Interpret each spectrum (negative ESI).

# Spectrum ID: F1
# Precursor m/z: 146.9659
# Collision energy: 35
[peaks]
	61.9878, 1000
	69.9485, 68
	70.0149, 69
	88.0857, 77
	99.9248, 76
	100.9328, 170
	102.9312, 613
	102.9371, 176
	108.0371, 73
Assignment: No annotation. Retention 10.4 min.

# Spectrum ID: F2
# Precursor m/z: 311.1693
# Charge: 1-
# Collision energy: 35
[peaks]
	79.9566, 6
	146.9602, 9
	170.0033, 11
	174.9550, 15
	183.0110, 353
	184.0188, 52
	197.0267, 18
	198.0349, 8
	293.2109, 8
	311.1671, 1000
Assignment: Ion C17H27O3S-, likely [M-H]- of C17H28O3S; structure open. Retention 10.4 min.
Structure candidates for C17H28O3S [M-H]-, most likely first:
- 4-undecan-3-ylbenzenesulfonic acid, CCCCCCCCC(CC)c1ccc(S(=O)(=O)O)cc1 13%
- 4-undecan-6-ylbenzenesulfonic acid, CCCCCC(CCCCC)c1ccc(S(=O)(=O)O)cc1 11%
- C11-LAS, CCCCCCC(CCCC)c1ccc(S(=O)(=O)O)cc1 7%
- 4-undecan-2-ylbenzenesulfonic acid, CCCCCCCCCC(C)c1ccc(S(=O)(=O)O)cc1 7%
- none of these 62%
Peak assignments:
- 183.0110 C8H7O3S-
- 184.0188 C8H8O3S-•
- 197.0267 C9H9O3S-
- 311.1671 C17H27O3S- precursor

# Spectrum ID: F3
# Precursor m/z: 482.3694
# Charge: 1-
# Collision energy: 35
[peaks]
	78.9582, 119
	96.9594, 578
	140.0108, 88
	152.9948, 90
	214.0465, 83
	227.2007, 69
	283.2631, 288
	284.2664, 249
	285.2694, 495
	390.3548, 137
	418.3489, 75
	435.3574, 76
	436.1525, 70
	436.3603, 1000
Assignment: Not annotated. Retention 10.4 min.

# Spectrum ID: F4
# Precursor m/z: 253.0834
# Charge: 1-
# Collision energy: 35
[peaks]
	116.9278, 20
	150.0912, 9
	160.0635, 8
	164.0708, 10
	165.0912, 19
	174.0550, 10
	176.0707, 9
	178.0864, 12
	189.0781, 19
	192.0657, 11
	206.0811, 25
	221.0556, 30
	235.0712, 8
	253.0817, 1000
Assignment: The ion is C11H13N2O5-. Class: Benzene and substituted derivatives. Retention 10.4 min.
Peak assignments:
- 150.0912 C9H12NO-
- 160.0635 C9H8N2O-•
- 164.0708 C9H10NO2- (loss of C2H3NO3)
- 165.0912 C10H13O2- (loss of CN2O3)
- 174.0550 C10H8NO2- (loss of CH5NO3)
- 176.0707 C10H10NO2- (loss of CH3NO3)
- 178.0864 C10H12NO2- (loss of CHNO3)
- 192.0657 C10H10NO3- (loss of CH3NO2)
- 221.0556 C10H9N2O4- (loss of CH4O)
- 235.0712 C11H11N2O4- (loss of H2O)
- 253.0817 C11H13N2O5- precursor

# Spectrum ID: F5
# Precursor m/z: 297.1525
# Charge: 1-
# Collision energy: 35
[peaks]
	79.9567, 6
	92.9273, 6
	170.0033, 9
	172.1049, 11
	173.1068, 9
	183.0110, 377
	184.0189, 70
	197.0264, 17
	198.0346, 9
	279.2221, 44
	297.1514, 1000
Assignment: The ion is C16H25O3S-. Retention 10.4 min.
Peak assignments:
- 183.0110 C8H7O3S-
- 184.0189 C8H8O3S-•
- 197.0264 C9H9O3S-
- 297.1514 C16H25O3S- precursor

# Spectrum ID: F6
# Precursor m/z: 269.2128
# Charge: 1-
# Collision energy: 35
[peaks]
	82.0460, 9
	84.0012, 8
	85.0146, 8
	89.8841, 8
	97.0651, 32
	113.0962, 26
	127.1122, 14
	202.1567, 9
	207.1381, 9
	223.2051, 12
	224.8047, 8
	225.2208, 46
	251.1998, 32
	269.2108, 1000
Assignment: The ion is C16H29O3-. Retention 10.4 min.
Peak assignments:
- 97.0651 C6H9O-
- 113.0962 C7H13O-
- 127.1122 C8H15O-
- 207.1381 C13H19O2- (loss of C3H10O)
- 223.2051 C15H27O- (loss of CH2O2)
- 225.2208 C15H29O- (loss of CO2)
- 251.1998 C16H27O2- (loss of H2O)
- 269.2108 C16H29O3- precursor

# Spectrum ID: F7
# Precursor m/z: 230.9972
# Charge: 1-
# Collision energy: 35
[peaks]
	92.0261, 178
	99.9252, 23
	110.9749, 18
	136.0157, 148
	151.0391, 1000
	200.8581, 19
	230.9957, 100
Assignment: Ion C8H7O6S-, likely [M-H]- of C8H8O6S; structure open. Retention 10.5 min.
Structure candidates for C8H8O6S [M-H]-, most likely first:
- methyl-4-hydroxybenzoate O-sulfate, COC(=O)c1ccc(OS(=O)(=O)O)cc1 49%
- Vanillin-4-sulfate, COc1cc(C=O)ccc1OS(=O)(=O)O 4%
- COC(=O)c1cccc(OS(=O)(=O)O)c1 (in silico) 3%
- none of these 44%
Peak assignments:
- 92.0261 C6H4O-•
- 136.0157 C7H4O3-•
- 151.0391 C8H7O3- (loss of SO3)
- 230.9957 C8H7O6S- precursor

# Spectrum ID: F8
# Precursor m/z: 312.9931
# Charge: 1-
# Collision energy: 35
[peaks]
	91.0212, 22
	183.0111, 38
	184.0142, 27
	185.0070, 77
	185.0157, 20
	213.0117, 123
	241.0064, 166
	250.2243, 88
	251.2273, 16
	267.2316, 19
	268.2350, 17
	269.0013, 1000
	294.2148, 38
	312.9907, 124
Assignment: Unassigned. Retention 10.5 min.

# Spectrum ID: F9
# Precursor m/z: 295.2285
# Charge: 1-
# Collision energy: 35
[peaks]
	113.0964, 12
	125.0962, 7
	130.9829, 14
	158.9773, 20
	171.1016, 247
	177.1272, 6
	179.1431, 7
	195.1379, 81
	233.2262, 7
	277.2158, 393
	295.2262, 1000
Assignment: The ion is C18H31O3-. Retention 10.5 min.
Peak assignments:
- 171.1016 C9H15O3-
- 195.1379 C12H19O2-
- 277.2158 C18H29O2- (loss of H2O)
- 295.2262 C18H31O3- precursor

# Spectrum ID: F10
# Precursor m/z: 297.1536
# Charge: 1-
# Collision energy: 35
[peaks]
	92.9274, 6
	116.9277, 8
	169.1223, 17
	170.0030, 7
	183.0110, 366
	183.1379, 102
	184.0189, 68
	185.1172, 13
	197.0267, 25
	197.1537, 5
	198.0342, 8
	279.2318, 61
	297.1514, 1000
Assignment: Ion C16H25O3S-, likely [M-H]- of C16H26O3S; structure open. Retention 10.5 min.
Structure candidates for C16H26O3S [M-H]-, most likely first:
- 4-decan-2-ylbenzenesulfonic acid, CCCCCCCCC(C)c1ccc(S(=O)(=O)O)cc1 23%
- 4-decan-3-ylbenzenesulfonic acid, CCCCCCCC(CC)c1ccc(S(=O)(=O)O)cc1 6%
- C10-LAS, CCCCCCC(CCC)c1ccc(S(=O)(=O)O)cc1 4%
- 4-decan-5-ylbenzenesulfonic acid, CCCCCC(CCCC)c1ccc(S(=O)(=O)O)cc1 4%
- none of these 63%
Peak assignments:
- 169.1223 C10H17O2-
- 183.0110 C8H7O3S-
- 183.1379 C11H19O2-
- 184.0189 C8H8O3S-•
- 197.0267 C9H9O3S-
- 297.1514 C16H25O3S- precursor

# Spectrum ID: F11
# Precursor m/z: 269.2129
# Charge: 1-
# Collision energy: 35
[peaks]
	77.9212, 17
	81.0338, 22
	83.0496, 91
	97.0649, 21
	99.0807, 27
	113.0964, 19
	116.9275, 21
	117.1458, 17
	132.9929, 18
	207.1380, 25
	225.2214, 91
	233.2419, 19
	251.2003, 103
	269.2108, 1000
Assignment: The ion is C16H29O3-. Class: Fatty Acyls. Retention 10.5 min.
Peak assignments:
- 81.0338 C5H5O-
- 83.0496 C5H7O-
- 97.0649 C6H9O-
- 99.0807 C6H11O-
- 113.0964 C7H13O-
- 207.1380 C13H19O2- (loss of C3H10O)
- 225.2214 C15H29O- (loss of CO2)
- 251.2003 C16H27O2- (loss of H2O)
- 269.2108 C16H29O3- precursor

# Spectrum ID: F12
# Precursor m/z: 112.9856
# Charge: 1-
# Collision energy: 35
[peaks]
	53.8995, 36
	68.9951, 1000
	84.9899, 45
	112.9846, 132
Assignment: Ion C2F3O2-, likely [M-H]- of C2HF3O2; structure open. Retention 10.6 min.
Structure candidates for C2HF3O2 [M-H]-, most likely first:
- Trifluoroacetic acid, O=C(O)C(F)(F)F 49%
- 2,2-difluoro-2-hydroxyacetyl fluoride, O=C(F)C(O)(F)F 13%
- difluoromethyl carbonofluoridate, O=C(F)OC(F)F 4%
- none of these 34%
Peak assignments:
- 68.9951 CF3- (loss of CO2)
- 84.9899 CF3O- (loss of CO)
- 112.9846 C2F3O2- precursor

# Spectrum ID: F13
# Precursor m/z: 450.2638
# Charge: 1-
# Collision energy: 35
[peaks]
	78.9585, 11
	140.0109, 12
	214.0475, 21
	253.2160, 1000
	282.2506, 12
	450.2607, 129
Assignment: Lipid: LPE 16:1 (C21H42NO7P, [M-H]-). Retention 10.6 min.
Peak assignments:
- 253.2160 C16H29O2-
- 450.2607 C21H41NO7P- precursor

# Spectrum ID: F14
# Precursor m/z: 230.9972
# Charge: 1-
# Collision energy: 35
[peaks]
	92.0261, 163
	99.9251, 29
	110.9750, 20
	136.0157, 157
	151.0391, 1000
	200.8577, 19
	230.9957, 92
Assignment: Ion C8H7O6S-, likely [M-H]- of C8H8O6S; structure open. Retention 10.6 min.
Structure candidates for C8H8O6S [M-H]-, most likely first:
- methyl-4-hydroxybenzoate O-sulfate, COC(=O)c1ccc(OS(=O)(=O)O)cc1 49%
- Vanillin-4-sulfate, COc1cc(C=O)ccc1OS(=O)(=O)O 4%
- COC(=O)c1cccc(OS(=O)(=O)O)c1 (in silico) 3%
- none of these 44%
Peak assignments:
- 92.0261 C6H4O-•
- 136.0157 C7H4O3-•
- 151.0391 C8H7O3- (loss of SO3)
- 230.9957 C8H7O6S- precursor

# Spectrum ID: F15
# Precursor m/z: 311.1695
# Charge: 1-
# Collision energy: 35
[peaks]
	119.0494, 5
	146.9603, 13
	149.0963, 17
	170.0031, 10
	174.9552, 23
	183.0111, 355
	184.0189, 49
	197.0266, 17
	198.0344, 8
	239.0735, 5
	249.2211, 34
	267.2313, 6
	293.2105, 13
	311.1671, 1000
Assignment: Ion C17H27O3S-, likely [M-H]- of C17H28O3S; structure open. Retention 10.6 min.
Structure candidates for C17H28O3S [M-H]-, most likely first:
- 4-undecan-3-ylbenzenesulfonic acid, CCCCCCCCC(CC)c1ccc(S(=O)(=O)O)cc1 13%
- 4-undecan-6-ylbenzenesulfonic acid, CCCCCC(CCCCC)c1ccc(S(=O)(=O)O)cc1 11%
- C11-LAS, CCCCCCC(CCCC)c1ccc(S(=O)(=O)O)cc1 7%
- 4-undecan-2-ylbenzenesulfonic acid, CCCCCCCCCC(C)c1ccc(S(=O)(=O)O)cc1 7%
- none of these 62%
Peak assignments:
- 149.0963 C10H13O-
- 183.0111 C8H7O3S-
- 184.0189 C8H8O3S-•
- 197.0266 C9H9O3S-
- 311.1671 C17H27O3S- precursor

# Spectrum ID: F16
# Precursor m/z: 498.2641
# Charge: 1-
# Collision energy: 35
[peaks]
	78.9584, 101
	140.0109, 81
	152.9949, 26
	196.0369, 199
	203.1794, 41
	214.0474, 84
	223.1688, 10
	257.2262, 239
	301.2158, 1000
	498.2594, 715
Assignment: Level 3: LPE 20:5 | C25H42NO7P | [M-H]-. Retention 10.6 min.
Peak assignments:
- 78.9584 O3P-
- 140.0109 C2H7NO4P-
- 196.0369 C5H11NO5P-
- 203.1794 C15H23-
- 214.0474 C5H13NO6P-
- 257.2262 C19H29-
- 301.2158 C20H29O2-
- 498.2594 C25H41NO7P- precursor

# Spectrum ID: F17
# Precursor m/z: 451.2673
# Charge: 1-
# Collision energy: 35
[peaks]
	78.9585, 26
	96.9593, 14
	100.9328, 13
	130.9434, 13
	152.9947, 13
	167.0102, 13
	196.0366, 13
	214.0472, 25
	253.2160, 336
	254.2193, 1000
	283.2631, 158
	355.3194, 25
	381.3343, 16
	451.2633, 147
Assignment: No annotation. Retention 10.6 min.

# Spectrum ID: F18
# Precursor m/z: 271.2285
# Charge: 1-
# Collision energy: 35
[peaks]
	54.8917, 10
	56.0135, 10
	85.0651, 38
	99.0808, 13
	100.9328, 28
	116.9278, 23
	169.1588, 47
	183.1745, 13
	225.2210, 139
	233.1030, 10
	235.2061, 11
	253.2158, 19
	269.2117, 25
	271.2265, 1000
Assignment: The ion is C16H31O3-. Possibly formed in the source. Retention 10.6 min.
Peak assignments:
- 85.0651 C5H9O-
- 99.0808 C6H11O-
- 169.1588 C11H21O-
- 183.1745 C12H23O- (loss of C4H8O2)
- 225.2210 C15H29O- (loss of CH2O2)
- 235.2061 C16H27O- (loss of 2 H2O)
- 253.2158 C16H29O2- (loss of H2O)
- 271.2265 C16H31O3- precursor

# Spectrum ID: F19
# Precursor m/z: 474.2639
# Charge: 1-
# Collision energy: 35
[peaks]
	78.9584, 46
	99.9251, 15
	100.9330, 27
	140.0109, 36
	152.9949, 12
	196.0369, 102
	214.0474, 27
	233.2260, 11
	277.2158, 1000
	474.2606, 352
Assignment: Level 3: LPE 18:3 | C23H42NO7P | [M-H]-. Retention 10.6 min.
Peak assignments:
- 78.9584 O3P-
- 196.0369 C5H11NO5P-
- 277.2158 C18H29O2-
- 474.2606 C23H41NO7P- precursor

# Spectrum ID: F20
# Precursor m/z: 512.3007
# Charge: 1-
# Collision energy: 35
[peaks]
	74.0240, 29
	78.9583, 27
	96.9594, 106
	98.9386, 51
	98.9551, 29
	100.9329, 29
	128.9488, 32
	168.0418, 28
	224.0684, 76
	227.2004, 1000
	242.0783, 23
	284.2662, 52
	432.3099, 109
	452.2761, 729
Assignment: LPC 14:0, C22H46NO7P, [M+HCOO]-; lysophosphatidylcholine by its class-specific fragments. Retention 10.6 min.
Peak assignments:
- 224.0684 C7H15NO5P-
- 227.2004 C14H27O2-
- 452.2761 C21H43NO7P- (loss of C2H4O2)

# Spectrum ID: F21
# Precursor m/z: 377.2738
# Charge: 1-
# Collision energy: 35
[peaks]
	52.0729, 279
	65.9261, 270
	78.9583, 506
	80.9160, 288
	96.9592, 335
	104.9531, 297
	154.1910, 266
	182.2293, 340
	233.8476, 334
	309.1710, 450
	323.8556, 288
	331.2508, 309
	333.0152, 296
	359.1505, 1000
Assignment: No annotation. Retention 10.6 min.

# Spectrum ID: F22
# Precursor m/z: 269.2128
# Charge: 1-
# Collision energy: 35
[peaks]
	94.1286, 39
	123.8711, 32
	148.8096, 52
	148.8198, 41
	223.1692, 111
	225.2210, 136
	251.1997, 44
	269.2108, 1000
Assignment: The ion is C16H29O3-. Retention 10.6 min.
Peak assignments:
- 223.1692 C14H23O2- (loss of C2H6O)
- 225.2210 C15H29O- (loss of CO2)
- 251.1997 C16H27O2- (loss of H2O)
- 269.2108 C16H29O3- precursor

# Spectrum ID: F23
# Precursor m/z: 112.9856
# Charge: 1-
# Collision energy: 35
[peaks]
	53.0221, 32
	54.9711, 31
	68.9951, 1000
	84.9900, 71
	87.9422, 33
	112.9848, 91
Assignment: Ion C2F3O2-, likely [M-H]- of C2HF3O2; structure open. Retention 10.6 min.
Structure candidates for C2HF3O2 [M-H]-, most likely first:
- Trifluoroacetic acid, O=C(O)C(F)(F)F 49%
- 2,2-difluoro-2-hydroxyacetyl fluoride, O=C(F)C(O)(F)F 16%
- difluoromethyl carbonofluoridate, O=C(F)OC(F)F 4%
- none of these 31%
Peak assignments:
- 68.9951 CF3- (loss of CO2)
- 84.9900 CF3O- (loss of CO)
- 112.9848 C2F3O2- precursor

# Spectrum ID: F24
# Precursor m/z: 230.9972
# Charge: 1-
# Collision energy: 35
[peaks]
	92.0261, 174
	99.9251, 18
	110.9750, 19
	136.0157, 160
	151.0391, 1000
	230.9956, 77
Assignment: Ion C8H7O6S-, likely [M-H]- of C8H8O6S; structure open. Retention 10.7 min.
Structure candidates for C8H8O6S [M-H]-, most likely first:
- methyl-4-hydroxybenzoate O-sulfate, COC(=O)c1ccc(OS(=O)(=O)O)cc1 49%
- Vanillin-4-sulfate, COc1cc(C=O)ccc1OS(=O)(=O)O 4%
- COC(=O)c1cccc(OS(=O)(=O)O)c1 (in silico) 3%
- none of these 44%
Peak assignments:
- 92.0261 C6H4O-•
- 136.0157 C7H4O3-•
- 151.0391 C8H7O3- (loss of SO3)
- 230.9956 C8H7O6S- precursor

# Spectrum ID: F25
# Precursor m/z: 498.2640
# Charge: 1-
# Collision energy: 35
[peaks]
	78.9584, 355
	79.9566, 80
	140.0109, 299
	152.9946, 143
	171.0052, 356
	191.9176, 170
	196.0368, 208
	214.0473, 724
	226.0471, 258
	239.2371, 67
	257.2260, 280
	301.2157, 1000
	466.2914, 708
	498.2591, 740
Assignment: [M-H]- of LPE 20:5, C25H42NO7P (rule-based lipid annotation). Double-bond position and branching are not determined. Retention 10.7 min.
Peak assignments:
- 78.9584 O3P-
- 140.0109 C2H7NO4P-
- 152.9946 C3H6O5P-
- 171.0052 C3H8O6P-
- 196.0368 C5H11NO5P-
- 214.0473 C5H13NO6P-
- 226.0471 C6H13NO6P-
- 239.2371 C16H31O-
- 257.2260 C19H29-
- 301.2157 C20H29O2-
- 498.2591 C25H41NO7P- precursor

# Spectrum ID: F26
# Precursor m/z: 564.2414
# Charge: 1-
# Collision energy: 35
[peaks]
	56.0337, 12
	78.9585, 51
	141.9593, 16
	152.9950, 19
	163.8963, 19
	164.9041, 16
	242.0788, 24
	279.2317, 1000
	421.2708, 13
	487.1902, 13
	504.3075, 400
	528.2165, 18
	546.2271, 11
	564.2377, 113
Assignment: Not annotated. Retention 10.7 min.

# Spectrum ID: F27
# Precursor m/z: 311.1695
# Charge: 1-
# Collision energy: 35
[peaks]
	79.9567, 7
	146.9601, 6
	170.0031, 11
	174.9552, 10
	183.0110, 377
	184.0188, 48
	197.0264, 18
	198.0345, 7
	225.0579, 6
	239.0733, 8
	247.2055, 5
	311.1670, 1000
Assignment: Ion C17H27O3S-, likely [M-H]- of C17H28O3S; structure open. Retention 10.7 min.
Structure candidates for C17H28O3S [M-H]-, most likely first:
- 4-undecan-3-ylbenzenesulfonic acid, CCCCCCCCC(CC)c1ccc(S(=O)(=O)O)cc1 13%
- 4-undecan-6-ylbenzenesulfonic acid, CCCCCC(CCCCC)c1ccc(S(=O)(=O)O)cc1 11%
- C11-LAS, CCCCCCC(CCCC)c1ccc(S(=O)(=O)O)cc1 7%
- 4-undecan-2-ylbenzenesulfonic acid, CCCCCCCCCC(C)c1ccc(S(=O)(=O)O)cc1 7%
- none of these 62%
Peak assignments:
- 183.0110 C8H7O3S-
- 184.0188 C8H8O3S-•
- 197.0264 C9H9O3S-
- 311.1670 C17H27O3S- precursor

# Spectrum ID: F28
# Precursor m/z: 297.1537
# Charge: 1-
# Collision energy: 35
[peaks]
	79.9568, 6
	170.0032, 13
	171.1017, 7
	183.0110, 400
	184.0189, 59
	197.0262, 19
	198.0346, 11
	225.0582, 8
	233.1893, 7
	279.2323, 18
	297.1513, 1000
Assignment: Ion C16H25O3S-, likely [M-H]- of C16H26O3S; structure open. Retention 10.7 min.
Structure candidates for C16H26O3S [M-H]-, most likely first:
- 4-decan-3-ylbenzenesulfonic acid, CCCCCCCC(CC)c1ccc(S(=O)(=O)O)cc1 19%
- 4-decan-2-ylbenzenesulfonic acid, CCCCCCCCC(C)c1ccc(S(=O)(=O)O)cc1 7%
- 4-decylbenzenesulfonic acid, CCCCCCCCCCc1ccc(S(=O)(=O)O)cc1 5%
- 4-decan-5-ylbenzenesulfonic acid, CCCCCC(CCCC)c1ccc(S(=O)(=O)O)cc1 4%
- C10-LAS, CCCCCCC(CCC)c1ccc(S(=O)(=O)O)cc1 4%
- none of these 61%
Peak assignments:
- 183.0110 C8H7O3S-
- 184.0189 C8H8O3S-•
- 197.0262 C9H9O3S-
- 297.1513 C16H25O3S- precursor

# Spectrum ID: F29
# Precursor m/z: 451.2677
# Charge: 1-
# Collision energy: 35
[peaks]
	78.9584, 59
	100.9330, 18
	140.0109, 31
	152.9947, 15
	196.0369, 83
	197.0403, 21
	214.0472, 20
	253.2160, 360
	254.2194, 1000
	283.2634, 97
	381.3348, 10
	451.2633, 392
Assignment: Unassigned. Retention 10.7 min.

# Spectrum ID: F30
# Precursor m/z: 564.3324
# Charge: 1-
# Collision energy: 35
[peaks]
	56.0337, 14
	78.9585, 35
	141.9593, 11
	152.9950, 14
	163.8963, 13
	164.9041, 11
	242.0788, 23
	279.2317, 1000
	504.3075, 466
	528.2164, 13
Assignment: Level 3: LPC 18:2 | C26H50NO7P | [M+HCOO]-. Retention 10.7 min.
Peak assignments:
- 279.2317 C18H31O2-
- 504.3075 C25H47NO7P- (loss of C2H4O2)

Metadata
Organism or sample type: Homo sapiens
Acquired on: Thermo Fusion Tribrid Orbitrap
Material: colon biopsy
Treatment: none (non-IBD control)
Clinical group: non-IBD control
Sample: factor: Control; sample source: Biopsy
Title: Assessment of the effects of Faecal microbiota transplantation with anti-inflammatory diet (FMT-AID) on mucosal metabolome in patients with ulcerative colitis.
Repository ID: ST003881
